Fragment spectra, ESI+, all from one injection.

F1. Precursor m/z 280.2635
[(280.263, 100) precursor, (262.255, 8), (250.253, 10) C17H32N+ loss of CH2O, (192.912, 9), (121.101, 4) C9H13+, (95.086, 20) C7H11+, (93.070, 8) C7H9+, (83.086, 5) C6H11+, (81.070, 20) C6H9+, (79.054, 5) C6H7+, (69.070, 13) C5H9+, (67.055, 16) C5H7+, (56.050, 15) C3H6N+, (55.055, 10) C4H7+]
Annotation: Ion formula C18H34NO+; adduct and structure open. RT 5.5 min.

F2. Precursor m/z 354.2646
[(354.266, 29) precursor, (336.253, 9) C20H34NO3+ loss of H2O, (335.815, 6), (295.246, 8), (294.243, 100) C18H32NO2+ loss of C2H4O2, (277.216, 14) C18H29O2+ loss of C2H7NO2, (276.232, 26) C18H30NO+ loss of C2H6O3, (219.168, 7), (107.086, 7) C8H11+, (99.081, 9) C6H11O+, (95.086, 7) C7H11+, (91.054, 9) C7H7+, (71.086, 8) C5H11+, (55.055, 6) C4H7+]
Annotation: Ion formula C20H36NO4+; adduct and structure open. RT 5.5 min.

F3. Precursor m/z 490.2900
[(490.289, 12) precursor, (431.217, 48) C19H37NaO7P+ loss of C3H9N, (285.242, 8) C17H33O3+, (146.981, 15) C2H5NaO4P+, (104.107, 100) C5H14NO+, (86.096, 19) C5H12N+]
Annotation: C22H46NO7P, seen as [M+Na]+: LPC 14:0. The spectrum gives chain length, not branching or attachment site. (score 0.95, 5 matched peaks). RT 5.6 min.

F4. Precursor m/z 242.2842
[(242.284, 100) precursor, (231.900, 13), (208.884, 18), (190.873, 4), (174.173, 4), (173.894, 4), (91.872, 3), (85.101, 18) C6H13+, (71.086, 28) C5H11+, (57.070, 39) C4H9+, (53.078, 3)]
Annotation: Ion formula C16H36N+; adduct and structure open. RT 5.6 min.

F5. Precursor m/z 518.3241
[(184.074, 100) C5H15NO4P+, (125.000, 7) C2H6O4P+, (104.107, 84) C5H14NO+, (86.097, 25) C5H12N+, (60.081, 5) C3H10N+]
Annotation: lysophosphatidylcholine; LPC 18:3; C26H48NO7P; [M+H]+. Double-bond position and branching are not determined. RT 5.7 min.

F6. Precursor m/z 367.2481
[(367.248, 42) precursor, (294.214, 12), (293.211, 100) C18H29O3+ loss of C3H6O2, (275.201, 16) C18H27O2+ loss of C3H8O3, (125.096, 19) C8H13O+, (107.086, 12) C8H11+, (99.081, 19) C6H11O+, (97.101, 10) C7H13+, (95.086, 11) C7H11+, (93.070, 11) C7H9+, (81.070, 13) C6H9+, (71.086, 25) C5H11+, (69.070, 12) C5H9+, (67.055, 12) C5H7+]
Annotation: Ion formula C21H35O5+; adduct and structure open. RT 5.7 min.

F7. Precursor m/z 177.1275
[(177.128, 100) precursor, (159.118, 26) C12H15+ loss of H2O, (153.937, 21), (149.132, 12) C11H17+ loss of CO, (135.117, 11) C10H15+ loss of C2H2O, (133.102, 13) C10H13+ loss of C2H4O, (133.065, 12) C9H9O+ loss of C3H8, (131.086, 20) C10H11+ loss of C2H6O, (117.070, 20) C9H9+ loss of C3H8O, (107.049, 16) C7H7O+ loss of C5H10, (93.070, 25) C7H9+ loss of C5H8O, (91.054, 14) C7H7+ loss of C5H10O, (81.070, 14) C6H9+ loss of C6H8O, (79.055, 16) C6H7+ loss of C6H10O]
Annotation: Ion formula C12H17O+; adduct and structure open. RT 5.8 min.

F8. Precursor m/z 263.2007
[(263.201, 100) precursor, (175.112, 25) C12H15O+ loss of C5H12O, (161.133, 32) C12H17+, (147.117, 37) C11H15+, (133.101, 46) C10H13+, (121.101, 28) C9H13+, (119.086, 44) C9H11+, (107.086, 33) C8H11+, (105.070, 39) C8H9+, (95.086, 24) C7H11+, (93.070, 71) C7H9+, (91.054, 32) C7H7+, (81.070, 27) C6H9+, (79.054, 26) C6H7+]
Annotation: Ion formula C17H27O2+; adduct and structure open. RT 5.8 min.

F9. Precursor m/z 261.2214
[(261.222, 100) precursor, (243.211, 40) C18H27+ loss of H2O, (173.133, 23) C13H17+ loss of C5H12O, (163.148, 25) C12H19+ loss of C6H10O, (161.132, 19) C12H17+, (149.133, 43) C11H17+, (135.117, 38) C10H15+, (121.101, 54) C9H13+, (107.086, 48) C8H11+, (95.086, 31) C7H11+, (93.070, 64) C7H9+, (81.070, 28) C6H9+, (79.054, 34) C6H7+, (67.055, 24) C5H7+]
Annotation: Ion formula C18H29O+; adduct and structure open. RT 5.9 min.

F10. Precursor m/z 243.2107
[(243.211, 100) precursor, (225.164, 11), (201.164, 15) C15H21+ loss of C3H6, (199.149, 13) C15H19+ loss of C3H8, (187.149, 11) C14H19+ loss of C4H8, (173.096, 14), (161.133, 12) C12H17+ loss of C6H10, (159.117, 15) C12H15+ loss of C6H12, (155.086, 10), (145.101, 15) C11H13+ loss of C7H14, (131.086, 25) C10H11+, (105.070, 13) C8H9+, (71.086, 32) C5H11+, (57.070, 31) C4H9+]
Annotation: Ion formula C18H27+; adduct and structure open. RT 5.9 min.

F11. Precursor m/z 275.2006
[(275.201, 100) precursor, (243.175, 22) C17H23O+ loss of CH4O, (225.164, 10) C17H21+ loss of CH6O2, (215.180, 31) C16H23+ loss of C2H4O2, (201.164, 84) C15H21+ loss of C3H6O2, (199.148, 9) C15H19+ loss of C3H8O2, (187.112, 10) C13H15O+ loss of C5H12O, (173.096, 12) C12H13O+, (169.101, 9), (159.117, 14) C12H15+, (145.101, 37) C11H13+, (131.086, 34) C10H11+, (117.070, 13) C9H9+, (105.070, 14) C8H9+]
Annotation: Ion formula C18H27O2+; adduct and structure open. RT 5.9 min.

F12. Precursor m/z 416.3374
[(416.338, 50) precursor, (145.050, 8) C6H9O4+, (144.102, 4), (103.039, 3), (85.029, 100) C4H5O2+, (60.081, 12) C3H10N+]
Annotation: Fragments are those of a acylcarnitine. Mass fits CAR 16:0;O, C23H45NO5, as [M+H]+. RT 5.9 min.

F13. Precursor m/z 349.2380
[(349.237, 87) precursor, (151.112, 100) C10H15O+, (149.060, 48) C9H9O2+, (133.101, 39) C10H13+, (121.065, 95) C8H9O+, (107.049, 54) C7H7O+, (105.070, 60) C8H9+, (95.049, 55) C6H7O+, (93.070, 49) C7H9+, (81.070, 50) C6H9+, (81.034, 48) C5H5O+, (79.055, 50) C6H7+, (71.086, 39) C5H11+, (69.070, 48) C5H9+]
Annotation: Ion formula C21H33O4+; adduct and structure open. RT 5.9 min.

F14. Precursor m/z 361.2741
[(361.271, 36) precursor, (133.101, 46) C10H13+, (129.055, 47) C6H9O3+, (121.101, 38) C9H13+, (119.086, 70) C9H11+, (107.086, 35) C8H11+, (105.070, 67) C8H9+, (95.086, 82) C7H11+, (93.070, 79) C7H9+, (91.054, 87) C7H7+, (81.070, 100) C6H9+, (79.055, 77) C6H7+, (69.070, 44) C5H9+, (67.055, 97) C5H7+]
Annotation: Ion formula C23H37O3+; adduct and structure open. RT 5.9 min.

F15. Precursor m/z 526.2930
[(386.278, 11), (385.274, 100) C25H37O3+, (131.086, 17) C10H11+, (121.102, 9) C9H13+, (119.086, 16) C9H11+, (117.070, 14) C9H9+, (107.086, 11) C8H11+, (105.070, 18) C8H9+, (95.086, 18) C7H11+, (93.070, 29) C7H9+, (91.054, 26) C7H7+, (81.070, 23) C6H9+, (79.055, 24) C6H7+, (67.055, 24) C5H7+]
Annotation: LPE 22:6, C27H44NO7P, [M+H]+; lysophosphatidylethanolamine by its class-specific fragments. RT 5.9 min.

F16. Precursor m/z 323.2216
[(323.223, 32) precursor, (291.195, 100) C18H27O3+ loss of CH4O, (273.185, 16) C18H25O2+ loss of CH6O2, (263.201, 14) C17H27O2+ loss of C2H4O2, (245.191, 23) C17H25O+ loss of C2H6O3, (193.122, 17) C12H17O2+, (179.107, 17) C11H15O2+, (175.112, 15) C12H15O+, (137.096, 18) C9H13O+, (119.086, 13) C9H11+, (111.081, 27) C7H11O+, (111.044, 15) C6H7O2+, (99.080, 18) C6H11O+, (71.086, 27) C5H11+]
Annotation: Ion formula C19H31O4+; adduct and structure open. RT 6.0 min.

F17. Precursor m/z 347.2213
[(347.220, 100) precursor, (329.213, 6), (315.196, 8) C20H27O3+ loss of CH4O, (199.112, 6) C14H15O+, (187.076, 7) C12H11O2+, (157.102, 13) C12H13+, (129.055, 22) C6H9O3+, (113.096, 6) C7H13O+, (111.081, 7) C7H11O+, (107.049, 7) C7H7O+, (101.060, 26) C5H9O2+, (99.081, 17) C6H11O+, (71.086, 23) C5H11+, (55.018, 7) C3H3O+]
Annotation: Ion formula C21H31O4+; adduct and structure open. RT 6.0 min.

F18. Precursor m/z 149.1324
[(149.133, 73) precursor, (130.966, 22), (121.101, 27) C9H13+ loss of C2H4, (107.951, 18), (107.086, 62) C8H11+ loss of C3H6, (107.050, 18), (105.070, 13) C8H9+ loss of C3H8, (93.070, 100) C7H9+ loss of C4H8, (91.055, 20) C7H7+ loss of C4H10, (89.940, 16), (81.070, 33) C6H9+ loss of C5H8, (79.055, 57) C6H7+ loss of C5H10, (69.070, 14) C5H9+ loss of C6H8, (67.055, 18) C5H7+ loss of C6H10]
Annotation: Ion formula C11H17+; adduct and structure open. RT 6.0 min.

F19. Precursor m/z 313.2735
[(313.273, 100) precursor, (257.248, 9) C16H33O2+ loss of C3H4O, (123.117, 10) C9H15+, (109.101, 18) C8H13+, (97.101, 13) C7H13+, (95.086, 37) C7H11+, (85.101, 37) C6H13+, (83.086, 22) C6H11+, (81.070, 22) C6H9+, (71.086, 56) C5H11+, (69.070, 14) C5H9+, (67.055, 11) C5H7+, (57.070, 73) C4H9+, (57.034, 24) C3H5O+]
Annotation: Ion formula C19H37O3+; adduct and structure open. Class: Glycerolipids. RT 6.1 min.

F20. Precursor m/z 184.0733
[(184.074, 100) precursor, (125.000, 41) C2H6O4P+ loss of C3H9N, (120.965, 2), (118.968, 5), (98.984, 2), (86.097, 59) C5H12N+ loss of H3PO4, (71.073, 2), (60.081, 12) C3H10N+]
Annotation: Ion formula C5H15NO4P+; adduct and structure open. RT 6.1 min.

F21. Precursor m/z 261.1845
[(261.185, 100) precursor, (243.211, 20), (217.159, 31) C15H21O+ loss of C2H4O, (201.164, 18) C15H21+ loss of C2H4O2, (149.133, 17) C11H17+, (147.080, 47) C10H11O+, (145.101, 32) C11H13+, (135.117, 21) C10H15+, (131.086, 29) C10H11+, (107.086, 21) C8H11+, (93.070, 23) C7H9+, (81.070, 18) C6H9+, (71.086, 18) C5H11+, (67.055, 19) C5H7+]
Annotation: Ion formula C17H25O2+; adduct and structure open. RT 6.1 min.

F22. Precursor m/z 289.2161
[(289.218, 100) precursor, (257.190, 13) C18H25O+ loss of CH4O, (173.133, 8) C13H17+, (161.133, 8) C12H17+, (159.118, 16) C12H15+, (147.118, 25) C11H15+, (145.101, 28) C11H13+, (133.102, 30) C10H13+, (131.086, 7) C10H11+, (119.086, 29) C9H11+, (105.070, 31) C8H9+, (95.086, 8) C7H11+, (91.055, 18) C7H7+, (55.055, 15) C4H7+]
Annotation: Ion formula C19H29O2+; adduct and structure open. RT 6.2 min.

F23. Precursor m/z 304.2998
[(304.300, 100) precursor, (226.894, 2), (212.237, 33) C14H30N+ loss of C7H8, (91.054, 57) C7H7+, (58.066, 19) C3H8N+]
Annotation: Ion formula C21H38N+; adduct and structure open. RT 6.2 min.

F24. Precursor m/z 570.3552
[(385.274, 8) C25H37O3+, (184.073, 100) C5H15NO4P+, (125.000, 11) C2H6O4P+, (106.050, 13) C3H8NO3+, (104.107, 84) C5H14NO+, (98.984, 9) H4O4P+, (93.070, 6) C7H9+, (91.054, 7) C7H7+, (88.039, 19) C3H6NO2+, (86.097, 19) C5H12N+, (79.054, 5) C6H7+, (67.055, 6) C5H7+, (60.081, 6) C3H10N+, (60.045, 6) C2H6NO+]
Annotation: [M+H]+ of LPC 22:5, C30H52NO7P (rule-based lipid annotation). The chain is known only by its carbons and double bonds. RT 6.2 min.

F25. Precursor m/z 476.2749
[(476.276, 16) precursor, (434.236, 11), (433.233, 100) C19H39NaO7P+ loss of C2H5N, (415.222, 27) C19H37NaO6P+ loss of C2H7NO, (353.266, 3) C19H38NaO4+, (313.274, 35) C19H37O3+, (195.003, 12) C3H9NaO6P+, (164.008, 3) C2H8NNaO4P+, (145.998, 3) C2H6NNaO3P+, (120.966, 21), (71.086, 3) C5H11+, (57.070, 8) C4H9+]
Annotation: LPE 16:0, C21H44NO7P, [M+Na]+ (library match). RT 6.2 min.

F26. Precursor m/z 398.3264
[(398.327, 36) precursor, (85.029, 100) C4H5O2+, (60.081, 12) C3H10N+]
Annotation: Ion formula C23H44NO4+; adduct and structure open. Class: Fatty Acyls. RT 6.2 min.

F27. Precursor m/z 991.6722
[(497.343, 4), (496.340, 38) C24H51NO7P+, (478.329, 7) C24H49NO6P+, (184.073, 100) C5H15NO4P+, (125.000, 5) C2H6O4P+, (104.107, 94) C5H14NO+, (86.097, 15) C5H12N+, (60.081, 4) C3H10N+]
Annotation: Ion formula C48H101N2O14P2+; adduct and structure open. RT 6.2 min.

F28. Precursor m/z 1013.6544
[(518.322, 21) C24H50NNaO7P+, (459.248, 25), (313.273, 5), (146.982, 11) C2H5NaO4P+, (104.107, 100) C5H14NO+, (86.097, 14) C5H12N+]
Annotation: Ion formula C48H100N2NaO14P2+; adduct and structure open. RT 6.2 min.

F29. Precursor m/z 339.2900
[(339.290, 100) precursor, (135.117, 23) C10H15+, (121.101, 19) C9H13+, (109.101, 22) C8H13+, (97.101, 27) C7H13+, (95.086, 37) C7H11+, (93.070, 17) C7H9+, (83.086, 47) C6H11+, (81.070, 35) C6H9+, (69.070, 50) C5H9+, (67.055, 27) C5H7+, (57.070, 23) C4H9+, (57.034, 25) C3H5O+, (55.055, 28) C4H7+]
Annotation: C21H39O3+; most likely C21H40O4 as [M+H-H2O]+. No structure assigned. Class: Glycerolipids. RT 6.2 min.

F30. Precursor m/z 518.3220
[(518.322, 8) precursor, (460.253, 4), (459.249, 36) C21H41NaO7P+ loss of C3H9N, (313.273, 8) C19H37O3+, (146.982, 16) C2H5NaO4P+, (104.107, 100) C5H14NO+, (86.097, 17) C5H12N+]
Annotation: LPC 16:0, C24H50NO7P, [M+Na]+ (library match). RT 6.3 min.

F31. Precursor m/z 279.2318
[(279.232, 31) precursor, (173.133, 10), (149.133, 7) C11H17+, (137.133, 15) C10H17+, (135.117, 8) C10H15+, (123.117, 26) C9H15+, (121.101, 10) C9H13+, (109.101, 39) C8H13+, (107.086, 8) C8H11+, (95.086, 87) C7H11+, (93.070, 10) C7H9+, (81.070, 100) C6H9+, (69.070, 9) C5H9+, (67.055, 74) C5H7+]
Annotation: Ion formula C18H31O2+; adduct and structure open. RT 6.3 min.

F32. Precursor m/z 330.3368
[(330.337, 100) precursor, (312.326, 6) C20H42NO+ loss of H2O, (299.201, 4), (189.127, 1), (169.101, 1), (159.081, 2), (147.080, 2), (106.086, 6), (102.091, 2), (88.076, 9), (71.086, 2) C5H11+, (70.065, 2), (67.054, 2) C5H7+, (57.070, 2) C4H9+]
Annotation: Ion formula C20H44NO2+; adduct and structure open. RT 6.3 min.

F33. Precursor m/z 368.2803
[(334.889, 7), (308.258, 100) C19H34NO2+ loss of C2H4O2, (277.216, 27) C18H29O2+ loss of C3H9NO2, (257.860, 7), (175.148, 8) C13H19+, (135.116, 11) C10H15+, (121.101, 10) C9H13+, (93.070, 12) C7H9+, (81.070, 14) C6H9+, (79.054, 6) C6H7+, (71.086, 8) C5H11+, (69.070, 6) C5H9+, (67.055, 9) C5H7+, (53.918, 5)]
Annotation: Ion formula C21H38NO4+; adduct and structure open. RT 6.3 min.

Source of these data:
Organism: Mus musculus
Acquired on: Q Exactive
Study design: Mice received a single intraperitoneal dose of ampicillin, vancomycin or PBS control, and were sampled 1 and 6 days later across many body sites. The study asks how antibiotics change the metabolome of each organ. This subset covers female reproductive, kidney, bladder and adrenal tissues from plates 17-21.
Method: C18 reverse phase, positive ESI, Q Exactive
Extract: methanol-water (1:1)
Sex: female
Material: uterus
Study: ABX 3D Mouse Plates 17-21
Accession: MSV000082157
